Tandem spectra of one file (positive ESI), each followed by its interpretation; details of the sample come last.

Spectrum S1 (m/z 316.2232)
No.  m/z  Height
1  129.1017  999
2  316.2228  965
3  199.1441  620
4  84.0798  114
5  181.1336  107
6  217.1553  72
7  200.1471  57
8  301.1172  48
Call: C15H30N3O4+; most likely C15H29N3O4 as [M+H]+. No structure assigned. Observed at 2.7 min.
Ranked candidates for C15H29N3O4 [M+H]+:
CCCC(=O)NC(CCCCN)C(=O)NC(C(=O)O)C(C)C (in silico) (11%)
none of these (89%)
Assigned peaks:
316.2228 C15H30N3O4+ (precursor)
217.1553 C10H21N2O3+ (loss of C5H9NO)
199.1441 C10H19N2O2+ (loss of C5H11NO2)
181.1336 C10H17N2O+ (loss of C5H13NO3)
129.1017 C6H13N2O+ (loss of C9H17NO3)
84.0798 C5H10N+

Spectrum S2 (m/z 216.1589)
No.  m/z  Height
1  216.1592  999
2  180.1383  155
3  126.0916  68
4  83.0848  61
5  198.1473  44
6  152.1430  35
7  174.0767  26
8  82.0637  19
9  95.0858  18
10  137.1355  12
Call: Composition C11H22NO3+; not identified further. Observed at 2.9 min.
Assigned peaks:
216.1592 C11H22NO3+ (precursor)
198.1473 C11H20NO2+ (loss of H2O)
180.1383 C11H18NO+ (loss of 2 H2O)
152.1430 C10H18N+ (loss of CH2O2 + H2O)
126.0916 C7H12NO+ (loss of C4H10O2)
95.0858 C7H11+ (loss of C4H11NO3)
83.0848 C6H11+ (loss of C5H11NO3)

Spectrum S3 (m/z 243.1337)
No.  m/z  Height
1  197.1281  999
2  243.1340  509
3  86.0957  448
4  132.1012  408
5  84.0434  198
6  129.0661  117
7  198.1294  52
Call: Composition C11H19N2O4+; not identified further. Class: Carboxylic acids and derivatives. Observed at 2.6 min.
Assigned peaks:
243.1340 C11H19N2O4+ (precursor)
197.1281 C10H17N2O2+ (loss of CH2O2)
132.1012 C6H14NO2+ (loss of C5H5NO2)
129.0661 C5H9N2O2+ (loss of C6H10O2)
86.0957 C5H12N+ (loss of C6H7NO4)
84.0434 C4H6NO+ (loss of C7H13NO3)

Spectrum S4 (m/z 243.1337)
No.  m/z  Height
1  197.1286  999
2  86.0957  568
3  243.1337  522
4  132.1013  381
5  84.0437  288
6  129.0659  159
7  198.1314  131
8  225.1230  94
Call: Composition C11H19N2O4+; not identified further. Class: Carboxylic acids and derivatives. Observed at 2.6 min.
Assigned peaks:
243.1337 C11H19N2O4+ (precursor)
225.1230 C11H17N2O3+ (loss of H2O)
197.1286 C10H17N2O2+ (loss of CH2O2)
132.1013 C6H14NO2+ (loss of C5H5NO2)
129.0659 C5H9N2O2+ (loss of C6H10O2)
86.0957 C5H12N+ (loss of C6H7NO4)
84.0437 C4H6NO+ (loss of C7H13NO3)

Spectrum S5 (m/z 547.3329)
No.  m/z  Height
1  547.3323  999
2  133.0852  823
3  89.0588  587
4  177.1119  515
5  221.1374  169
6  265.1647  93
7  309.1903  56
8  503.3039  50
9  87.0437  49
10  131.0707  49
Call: Composition C24H51O13+; not identified further. Class: Organooxygen compounds. Observed at 3.1 min.
Assigned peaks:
547.3323 C24H51O13+ (precursor)
503.3039 C22H47O12+ (loss of C2H4O)
309.1903 C14H29O7+
265.1647 C12H25O6+
221.1374 C10H21O5+
177.1119 C8H17O4+
133.0852 C6H13O3+
131.0707 C6H11O3+
89.0588 C4H9O2+
87.0437 C4H7O2+

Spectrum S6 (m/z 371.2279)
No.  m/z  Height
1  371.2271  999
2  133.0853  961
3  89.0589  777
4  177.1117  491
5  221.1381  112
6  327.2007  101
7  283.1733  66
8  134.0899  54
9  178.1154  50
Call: Composition C16H35O9+; not identified further. Observed at 2.7 min.
Assigned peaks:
371.2271 C16H35O9+ (precursor)
327.2007 C14H31O8+ (loss of C2H4O)
283.1733 C12H27O7+ (loss of C4H8O2)
221.1381 C10H21O5+ (loss of C6H14O4)
177.1117 C8H17O4+ (loss of C8H18O5)
133.0853 C6H13O3+
89.0589 C4H9O2+

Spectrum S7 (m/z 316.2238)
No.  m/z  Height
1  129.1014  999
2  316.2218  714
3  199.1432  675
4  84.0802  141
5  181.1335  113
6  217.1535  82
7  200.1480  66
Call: C15H30N3O4+; most likely C15H29N3O4 as [M+H]+. No structure assigned. Observed at 2.7 min.
Ranked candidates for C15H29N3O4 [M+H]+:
CCCC(=O)NC(CCCCN)C(=O)NC(C(=O)O)C(C)C (in silico) (11%)
none of these (89%)
Assigned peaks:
316.2218 C15H30N3O4+ (precursor)
217.1535 C10H21N2O3+ (loss of C5H9NO)
199.1432 C10H19N2O2+ (loss of C5H11NO2)
181.1335 C10H17N2O+ (loss of C5H13NO3)
129.1014 C6H13N2O+ (loss of C9H17NO3)
84.0802 C5H10N+

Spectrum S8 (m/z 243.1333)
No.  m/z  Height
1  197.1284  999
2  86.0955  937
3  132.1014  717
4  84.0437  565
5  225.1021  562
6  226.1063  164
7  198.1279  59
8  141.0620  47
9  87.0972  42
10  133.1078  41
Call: Level 3: related to the [M+H]+ ion of Pyroglutamylvaline, CC(C)C(NC(=O)C1CCC(=O)N1)C(=O)O, with +CH2 (+14.0157 Da). That gives C11H18N2O4 ([M+H]+). Treat the relationship as a lead only. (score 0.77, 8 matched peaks). Observed at 2.7 min.
Assigned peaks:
197.1284 C10H17N2O2+ (loss of CH2O2)
132.1014 C6H14NO2+ (loss of C5H5NO2)
86.0955 C5H12N+ (loss of C6H7NO4)
84.0437 C4H6NO+ (loss of C7H13NO3)

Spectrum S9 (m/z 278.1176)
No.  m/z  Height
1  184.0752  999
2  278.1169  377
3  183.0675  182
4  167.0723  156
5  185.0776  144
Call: Formula only (level 4): C18H15NO2, [M+H]+. Observed at 2.8 min.
Assigned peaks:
278.1169 C18H16NO2+ (precursor)
184.0752 C12H10NO+ (loss of C6H6O)
183.0675 C12H9NO+•
167.0723 C12H9N+•

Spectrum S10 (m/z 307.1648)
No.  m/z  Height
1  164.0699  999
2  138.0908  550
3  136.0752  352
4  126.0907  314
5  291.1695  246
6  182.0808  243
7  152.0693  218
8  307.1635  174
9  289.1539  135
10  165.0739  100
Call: Composition C16H23N2O4+; not identified further. Observed at 3.2 min.
Assigned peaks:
307.1635 C16H23N2O4+ (precursor)
289.1539 C16H21N2O3+ (loss of H2O)
182.0808 C9H12NO3+ (loss of C7H11NO)
164.0699 C9H10NO2+ (loss of C7H13NO2)
152.0693 C8H10NO2+ (loss of C8H13NO2)
138.0908 C8H12NO+ (loss of C8H11NO3)
136.0752 C8H10NO+ (loss of C8H13NO3)
126.0907 C7H12NO+ (loss of C9H11NO3)

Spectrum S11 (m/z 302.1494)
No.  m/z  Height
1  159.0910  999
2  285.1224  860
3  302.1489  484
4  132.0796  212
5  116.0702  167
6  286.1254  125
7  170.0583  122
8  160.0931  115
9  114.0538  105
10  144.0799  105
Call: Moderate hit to trp-pro, c1cccc2c(CC(N)C(=O)N3CCCC3C(=O)O)c[nH]c12; C16H19N3O3 as [M+H]+. The formula is firmer than the structure. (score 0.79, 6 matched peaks). Observed at 2.9 min.
Assigned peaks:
302.1489 C16H20N3O3+ (precursor)
285.1224 C16H17N2O3+ (loss of NH3)
159.0910 C10H11N2+ (loss of C6H9NO3)
144.0799 C10H10N+ (loss of C6H10N2O3)
132.0796 C9H10N+ (loss of C7H10N2O3)

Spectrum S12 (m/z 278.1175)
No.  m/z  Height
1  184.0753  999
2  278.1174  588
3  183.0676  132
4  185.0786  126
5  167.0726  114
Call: Best formula C18H15NO2 as [M+H]+; not identified further. Observed at 2.8 min.
Assigned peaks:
278.1174 C18H16NO2+ (precursor)
184.0753 C12H10NO+ (loss of C6H6O)
183.0676 C12H9NO+•
167.0726 C12H9N+•

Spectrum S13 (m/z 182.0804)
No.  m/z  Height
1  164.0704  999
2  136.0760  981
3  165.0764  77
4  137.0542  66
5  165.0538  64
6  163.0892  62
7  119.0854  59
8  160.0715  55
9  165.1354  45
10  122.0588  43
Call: C9H12NO3+; most likely C9H11NO3 as [M+H]+. No structure assigned. Observed at 3.2 min.
Assigned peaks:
165.0538 C9H9O3+ (loss of NH3)
164.0704 C9H10NO2+ (loss of H2O)
136.0760 C8H10NO+ (loss of CH2O2)
122.0588 C7H8NO+ (loss of C2H4O2)

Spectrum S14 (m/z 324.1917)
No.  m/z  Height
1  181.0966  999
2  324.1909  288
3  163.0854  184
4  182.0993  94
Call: Ion formula probably C16H26N3O4+. This ion alone may not settle the call. Observed at 2.9 min.
Assigned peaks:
324.1909 C16H26N3O4+ (precursor)
181.0966 C9H13N2O2+ (loss of C7H13NO2)
163.0854 C9H11N2O+ (loss of C7H15NO3)

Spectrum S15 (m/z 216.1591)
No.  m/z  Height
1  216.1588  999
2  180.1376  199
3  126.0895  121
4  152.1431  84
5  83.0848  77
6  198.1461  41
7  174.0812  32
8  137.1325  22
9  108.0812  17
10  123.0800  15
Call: Composition C11H22NO3+; not identified further. Observed at 2.9 min.
Assigned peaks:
216.1588 C11H22NO3+ (precursor)
180.1376 C11H18NO+ (loss of 2 H2O)
152.1431 C10H18N+ (loss of CH2O2 + H2O)
137.1325 C10H17+ (loss of CH5NO3)
123.0800 C8H11O+ (loss of C3H11NO2)
108.0812 C7H10N+ (loss of C4H12O3)
83.0848 C6H11+ (loss of C5H11NO3)

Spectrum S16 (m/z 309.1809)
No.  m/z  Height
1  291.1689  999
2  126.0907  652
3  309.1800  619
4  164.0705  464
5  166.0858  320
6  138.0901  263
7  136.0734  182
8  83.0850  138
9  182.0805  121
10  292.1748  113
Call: Composition C16H25N2O4+; not identified further. Observed at 3.2 min.
Assigned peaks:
309.1800 C16H25N2O4+ (precursor)
291.1689 C16H23N2O3+ (loss of H2O)
182.0805 C9H12NO3+ (loss of C7H13NO)
166.0858 C9H12NO2+ (loss of C7H13NO2)
164.0705 C9H10NO2+ (loss of C7H15NO2)
138.0901 C8H12NO+ (loss of C8H13NO3)
126.0907 C7H12NO+ (loss of C9H13NO3)
83.0850 C6H11+

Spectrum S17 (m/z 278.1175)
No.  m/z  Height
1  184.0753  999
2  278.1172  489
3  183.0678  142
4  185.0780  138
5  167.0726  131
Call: Ion C18H16NO2+; neutral C18H15NO2, RDBE 12; structure open. Observed at 2.8 min.
Assigned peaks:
278.1172 C18H16NO2+ (precursor)
184.0753 C12H10NO+ (loss of C6H6O)
183.0678 C12H9NO+•
167.0726 C12H9N+•

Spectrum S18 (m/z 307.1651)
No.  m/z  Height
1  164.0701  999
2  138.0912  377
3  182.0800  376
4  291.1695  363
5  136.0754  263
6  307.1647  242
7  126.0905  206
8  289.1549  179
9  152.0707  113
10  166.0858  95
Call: Composition C16H23N2O4+; not identified further. Observed at 3.2 min.
Assigned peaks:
307.1647 C16H23N2O4+ (precursor)
289.1549 C16H21N2O3+ (loss of H2O)
182.0800 C9H12NO3+ (loss of C7H11NO)
166.0858 C9H12NO2+ (loss of C7H11NO2)
164.0701 C9H10NO2+ (loss of C7H13NO2)
152.0707 C8H10NO2+ (loss of C8H13NO2)
138.0912 C8H12NO+ (loss of C8H11NO3)
136.0754 C8H10NO+ (loss of C8H13NO3)
126.0905 C7H12NO+ (loss of C9H11NO3)

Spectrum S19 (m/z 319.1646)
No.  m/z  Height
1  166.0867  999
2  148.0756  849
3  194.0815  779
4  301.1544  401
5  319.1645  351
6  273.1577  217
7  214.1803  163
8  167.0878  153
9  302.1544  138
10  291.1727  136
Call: C17H23N2O4+; most likely C17H22N2O4 as [M+H]+. No structure assigned. Observed at 3.6 min.
Assigned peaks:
301.1544 C17H21N2O3+ (loss of H2O)
273.1577 C16H21N2O2+ (loss of CH2O2)
194.0815 C10H12NO3+ (loss of C7H11NO)
166.0867 C9H12NO2+ (loss of C8H11NO2)
148.0756 C9H10NO+ (loss of C8H13NO3)

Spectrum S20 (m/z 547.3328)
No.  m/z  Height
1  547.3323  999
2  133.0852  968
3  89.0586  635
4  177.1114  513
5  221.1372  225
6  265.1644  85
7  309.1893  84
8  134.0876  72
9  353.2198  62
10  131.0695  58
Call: Composition C24H51O13+; not identified further. Class: Organooxygen compounds. Observed at 3.1 min.
Assigned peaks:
547.3323 C24H51O13+ (precursor)
309.1893 C14H29O7+
265.1644 C12H25O6+
221.1372 C10H21O5+
177.1114 C8H17O4+
133.0852 C6H13O3+
131.0695 C6H11O3+
89.0586 C4H9O2+

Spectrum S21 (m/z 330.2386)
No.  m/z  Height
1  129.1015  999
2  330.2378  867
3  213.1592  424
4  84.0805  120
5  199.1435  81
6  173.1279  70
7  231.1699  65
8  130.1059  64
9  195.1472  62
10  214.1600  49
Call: C16H32N3O4+; most likely C16H31N3O4 as [M+H]+. No structure assigned. Observed at 3.0 min.
Assigned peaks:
330.2378 C16H32N3O4+ (precursor)
231.1699 C11H23N2O3+ (loss of C5H9NO)
213.1592 C11H21N2O2+ (loss of C5H11NO2)
199.1435 C10H19N2O2+ (loss of C6H13NO2)
173.1279 C8H17N2O2+ (loss of C8H15NO2)
129.1015 C6H13N2O+
84.0805 C5H10N+

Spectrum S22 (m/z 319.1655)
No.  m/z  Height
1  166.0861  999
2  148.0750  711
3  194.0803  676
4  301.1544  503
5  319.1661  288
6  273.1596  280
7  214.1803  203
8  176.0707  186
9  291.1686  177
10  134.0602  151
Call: C17H23N2O4+; most likely C17H22N2O4 as [M+H]+. No structure assigned. Observed at 3.6 min.
Assigned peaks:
319.1661 C17H23N2O4+ (precursor)
301.1544 C17H21N2O3+ (loss of H2O)
291.1686 C16H23N2O3+ (loss of CO)
273.1596 C16H21N2O2+ (loss of CH2O2)
194.0803 C10H12NO3+ (loss of C7H11NO)
176.0707 C10H10NO2+ (loss of C7H13NO2)
166.0861 C9H12NO2+ (loss of C8H11NO2)
148.0750 C9H10NO+ (loss of C8H13NO3)
134.0602 C8H8NO+ (loss of C9H15NO3)

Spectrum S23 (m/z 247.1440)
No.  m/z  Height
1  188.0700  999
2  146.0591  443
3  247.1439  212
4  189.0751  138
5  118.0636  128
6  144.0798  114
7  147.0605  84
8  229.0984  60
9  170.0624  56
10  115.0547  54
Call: Composition C14H19N2O2+; not identified further. Class: Carboxylic acids and derivatives. Observed at 2.4 min.
Assigned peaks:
247.1439 C14H19N2O2+ (precursor)
188.0700 C11H10NO2+ (loss of C3H9N)
146.0591 C9H8NO+ (loss of C5H11NO)
144.0798 C10H10N+ (loss of C4H9NO2)
115.0547 C9H7+ (loss of C5H12N2O2)

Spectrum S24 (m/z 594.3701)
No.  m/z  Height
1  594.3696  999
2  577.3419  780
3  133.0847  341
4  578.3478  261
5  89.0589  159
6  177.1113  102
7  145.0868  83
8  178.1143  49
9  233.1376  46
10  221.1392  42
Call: C25H56NO14+; most likely C25H52O14 as [M+NH4]+. No structure assigned. Class: Glycerolipids. Observed at 3.0 min.
Ranked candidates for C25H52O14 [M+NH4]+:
OCCOCCOCCOCCOCCOCCOCC(O)COCCOCCOCCOCCOCCO (in silico) (6%)
OCCOCCOCCOCCOCCOCCOCCOCC(O)COCCOCCOCCOCCO (in silico) (4%)
none of these (90%)
Assigned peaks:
594.3696 C25H56NO14+ (precursor)
577.3419 C25H53O14+ (loss of NH3)
233.1376 C11H21O5+
177.1113 C8H17O4+
133.0847 C6H13O3+
89.0589 C4H9O2+

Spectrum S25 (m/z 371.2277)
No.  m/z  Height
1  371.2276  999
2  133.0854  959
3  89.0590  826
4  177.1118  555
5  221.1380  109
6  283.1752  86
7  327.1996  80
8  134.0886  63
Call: Composition C16H35O9+; not identified further. Class: Organooxygen compounds. Observed at 2.7 min.
Assigned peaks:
327.1996 C14H31O8+ (loss of C2H4O)
283.1752 C12H27O7+ (loss of C4H8O2)
221.1380 C10H21O5+ (loss of C6H14O4)
177.1118 C8H17O4+ (loss of C8H18O5)
133.0854 C6H13O3+
89.0590 C4H9O2+

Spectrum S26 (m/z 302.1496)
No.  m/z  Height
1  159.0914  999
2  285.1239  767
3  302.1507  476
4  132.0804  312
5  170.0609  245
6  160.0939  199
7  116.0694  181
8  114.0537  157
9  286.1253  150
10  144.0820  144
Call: C16H19N3O3, [M+H]+: trp-pro or an isomer (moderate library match). NC(Cc1c[nH]c2ccccc12)C(=O)N1CCCC1C(=O)O. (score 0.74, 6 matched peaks). Observed at 2.8 min.
Assigned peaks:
302.1507 C16H20N3O3+ (precursor)
285.1239 C16H17N2O3+ (loss of NH3)
159.0914 C10H11N2+ (loss of C6H9NO3)
132.0804 C9H10N+ (loss of C7H10N2O3)

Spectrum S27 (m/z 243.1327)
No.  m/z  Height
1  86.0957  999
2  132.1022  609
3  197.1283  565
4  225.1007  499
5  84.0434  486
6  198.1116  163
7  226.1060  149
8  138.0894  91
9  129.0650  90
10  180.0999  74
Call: Level 3: related to the [M+H]+ ion of Pyroglutamylvaline, CC(C)C(NC(=O)C1CCC(=O)N1)C(=O)O, with +CH2 (+14.0157 Da). That gives C11H18N2O4 ([M+H]+). The scaffold is a hypothesis. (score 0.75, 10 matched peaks). Observed at 2.7 min.
Assigned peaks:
197.1283 C10H17N2O2+ (loss of CH2O2)
132.1022 C6H14NO2+ (loss of C5H5NO2)
129.0650 C5H9N2O2+ (loss of C6H10O2)
86.0957 C5H12N+ (loss of C6H7NO4)
84.0434 C4H6NO+ (loss of C7H13NO3)

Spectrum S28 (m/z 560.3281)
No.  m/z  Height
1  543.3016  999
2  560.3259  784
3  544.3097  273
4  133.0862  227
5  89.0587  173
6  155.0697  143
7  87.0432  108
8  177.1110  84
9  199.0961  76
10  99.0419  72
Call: C24H50NO13+; most likely C24H46O13 as [M+NH4]+. No structure assigned. Observed at 3.0 min.
Assigned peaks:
560.3259 C24H50NO13+ (precursor)
543.3016 C24H47O13+ (loss of NH3)
199.0961 C10H15O4+
177.1110 C8H17O4+
155.0697 C8H11O3+
133.0862 C6H13O3+
89.0587 C4H9O2+
87.0432 C4H7O2+

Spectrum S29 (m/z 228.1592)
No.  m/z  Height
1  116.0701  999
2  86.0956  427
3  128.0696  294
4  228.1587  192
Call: C12H22NO3+; most likely C12H21NO3 as [M+H]+. No structure assigned. Class: Carboxylic acids and derivatives. Observed at 2.4 min.
Assigned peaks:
228.1587 C12H22NO3+ (precursor)
128.0696 C6H10NO2+ (loss of C6H12O)
116.0701 C5H10NO2+ (loss of C7H12O)
86.0956 C5H12N+ (loss of C7H10O3)

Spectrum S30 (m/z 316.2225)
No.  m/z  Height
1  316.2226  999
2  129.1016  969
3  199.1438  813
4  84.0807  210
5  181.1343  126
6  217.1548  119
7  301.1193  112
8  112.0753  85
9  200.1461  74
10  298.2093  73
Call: C15H30N3O4+; most likely C15H29N3O4 as [M+H]+. No structure assigned. Observed at 2.7 min.
Ranked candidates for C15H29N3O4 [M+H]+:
CCCC(=O)NC(CCCCN)C(=O)NC(C(=O)O)C(C)C (in silico) (11%)
none of these (89%)
Assigned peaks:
316.2226 C15H30N3O4+ (precursor)
217.1548 C10H21N2O3+ (loss of C5H9NO)
199.1438 C10H19N2O2+ (loss of C5H11NO2)
129.1016 C6H13N2O+ (loss of C9H17NO3)
112.0753 C6H10NO+
84.0807 C5H10N+

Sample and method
Species: Homo sapiens
Mass spectrometer: maXis
Study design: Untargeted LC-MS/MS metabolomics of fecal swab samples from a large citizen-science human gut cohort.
Material: feces
Clinical group: unhealthy (not otherwise specified)
Extract: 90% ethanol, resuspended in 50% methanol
Dataset: AmericanGut3K dataset
Tags: Fecal
